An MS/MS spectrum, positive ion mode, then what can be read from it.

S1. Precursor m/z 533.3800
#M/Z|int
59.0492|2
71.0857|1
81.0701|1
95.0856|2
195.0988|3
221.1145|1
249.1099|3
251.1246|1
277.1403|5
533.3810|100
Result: Likely formula C30H54O6 ([M+Na]+, ion C30H54NaO6+). (p = 0.93). It comes off at 9.2 min.
Assigned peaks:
  m/z 533.3810 precursor
  m/z 277.1403 C14H22NaO4+
  m/z 251.1246 C12H20NaO4+
  m/z 249.1099 C12H18NaO4+
  m/z 221.1145 C11H18NaO3+
  m/z 195.0988 C9H16NaO3+
  m/z 95.0856 C7H11+
  m/z 81.0701 C6H9+
  m/z 71.0857 C5H11+
  m/z 59.0492 C3H7O+

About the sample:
Source given for the study: built environment
Instrument: Q Exactive
Preparation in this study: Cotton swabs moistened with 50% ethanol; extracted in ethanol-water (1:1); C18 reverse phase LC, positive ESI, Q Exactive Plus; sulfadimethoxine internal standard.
Surface location: garbage_can
Method: C18 positive ESI Q Exactive Plus
Setting: research building
Extract: 50% ethanol
Material: metal surface swab
Data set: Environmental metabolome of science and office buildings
Keywords: built environment
